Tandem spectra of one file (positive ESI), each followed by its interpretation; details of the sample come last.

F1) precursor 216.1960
79.0543;3
81.0701;27 <C6H9+>
83.0857;41 <C6H11+>
85.0647;3
86.0963;3
91.0230;3
93.0701;12 <C7H9+>
95.0855;18 <C7H11+>
96.0443;3
97.0648;21 <C6H9O+>
97.1013;39 <C7H13+>
99.0806;3
100.0760;3
107.0855;40 <C8H11+>
109.1013;10 <C8H13+>
111.0805;17 <C7H11O+>
115.0754;3
118.0038;3
121.1013;30 <C9H13+>
123.1168;5 <C9H15+>
125.0960;17
131.0854;3
135.1169;10 <C10H15+>
137.1536;2
151.9376;4
162.1365;3
163.0753;3
163.1483;100 <C12H19+>
181.1586;44 <C12H21O+>
188.1055;3
198.0928;3
198.1848;29 <C12H24NO+>
216.1964;15 <precursor>
Interpretation: The ion is C12H26NO2+. Estimated probability 1.00. Observed at 191 s.

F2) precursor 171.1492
81.0700;1
83.0857;5 <C6H11+>
88.9527;15
89.0710;28 <C3H9N2O+>
93.0695;2 <C7H9+>
95.0855;2 <C7H11+>
97.0646;2 <C6H9O+>
97.1010;2 <C7H13+>
98.0598;1
100.1122;1
106.9631;3
107.0854;2 <C8H11+>
109.1012;1
111.0801;1
124.9734;2
125.0955;1
126.0547;2
129.0699;10
129.9587;1
135.0801;1
135.1169;2
143.0851;3
147.9685;2
147.9894;1
153.0910;1
153.1272;2
171.1489;100 <precursor>
Interpretation: Ion C9H19N2O+, likely [M+H]+ of C9H18N2O; structure open. Estimated probability 0.90. Observed at 192 s.
Ranked candidates for C9H18N2O [M+H]+: 2-amino-N-cyclohexylpropanamide, CC(N)C(=O)NC1CCCCC1 13%; 1-Cyclohexyl-3-ethylurea, CCNC(=O)NC1CCCCC1 6%; none of these 81%

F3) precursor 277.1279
105.0182;7 <C3H5O4+>
113.0346;4
121.0652;2
129.0181;7 <C5H5O4+>
133.0493;12 <C5H9O4+>
149.0367;3
157.0496;100 <C7H9O4+>
167.0464;8
203.0914;4 <C9H15O5+>
235.1692;7
Interpretation: [M+H]+ of Triethyl citrate (C12H20O7); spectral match. CCOC(=O)CC(O)(CC(=O)OCC)C(=O)OCC. Observed at 193 s.

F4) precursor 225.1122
81.0702;4
93.0698;4
95.0855;5 <C7H11+>
105.0700;3
107.0855;4 <C8H11+>
109.0646;2
109.1012;23 <C8H13+>
119.0858;4 <C9H11+>
121.1013;4 <C9H13+>
123.0803;2
137.0961;20 <C9H13O+>
147.1171;4
149.0966;3
149.1328;4
161.1326;4
165.0911;100 <C10H13O2+>
165.1275;5
179.1433;2
189.1276;3
189.1636;2
207.1378;6
Interpretation: The ion is C12H17O4+. Estimated probability 1.00. Observed at 195 s.

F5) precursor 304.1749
81.0701;3
89.0597;9 <C4H9O2+>
109.0644;4 <C7H9O+>
111.0801;2
113.0598;37 <C6H9O2+>
127.0753;3
133.0861;7 <C6H13O3+>
141.0910;7 <C8H13O2+>
153.0911;5 <C9H13O2+>
181.0859;26
199.0964;27 <C10H15O4+>
243.1217;2
287.1487;100 <C14H23O6+>
304.1744;7 <precursor>
Interpretation: Best ion formula, uncertain: C14H26NO6+. Estimated probability 0.62. Observed at 198 s.

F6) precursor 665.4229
86.0964;29 <C5H12N+>
169.1334;100 <C9H17N2O+>
197.1283;51 <C10H17N2O2+>
231.1702;6 <C11H23N2O3+>
310.2117;3
328.2227;50 <C16H30N3O4+>
338.2068;2
435.2599;4 <C22H35N4O5+>
506.3331;3
534.3275;2
Interpretation: Ion C33H57N6O8+, likely [M+H]+ of C33H56N6O8; structure open. Class: Polypeptides. Estimated probability 0.98. Observed at 200 s.

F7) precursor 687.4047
138.0524;2 <C5H9NNaO2+>
219.1105;1 <C10H16N2NaO2+>
237.1208;2 <C10H18N2NaO3+>
246.1212;4 <C11H17N3NaO2+>
251.1370;1
332.1944;2
350.2049;3
360.1895;3 <C17H27N3NaO4+>
378.2000;4
475.2527;20
528.3155;8 <C26H43N5NaO5+>
556.3109;1
574.3210;31 <C27H45N5NaO7+>
687.4054;100 <precursor>
Interpretation: Ion C33H56N6NaO8+, likely [M+Na]+ of C33H56N6O8; structure open. Class: Polypeptides. Estimated probability 0.97. Observed at 200 s.

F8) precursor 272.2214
100.0757;74 <C5H10NO+>
160.0968;100 <C7H14NO3+>
272.2222;71 <precursor>
Interpretation: Ion C15H30NO3+, likely [M+H]+ of C15H29NO3; structure open. Estimated probability 0.98. Observed at 200 s.
Ranked candidates for C15H29NO3 [M+H]+: CCCCCCC(C)OC(=O)CCN1CCOCC1 (in silico) 11%; none of these 89%

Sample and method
Sample origin: Homo sapiens
Acquired on: Q Exactive
Preparation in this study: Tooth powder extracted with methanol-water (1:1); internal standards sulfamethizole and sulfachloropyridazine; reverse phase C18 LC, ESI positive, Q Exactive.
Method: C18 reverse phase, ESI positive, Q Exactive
Clinical group: no disease reported
Material: tooth powder
Extract: methanol-water (1:1)
Data set: phase2 1000 teeth
MassIVE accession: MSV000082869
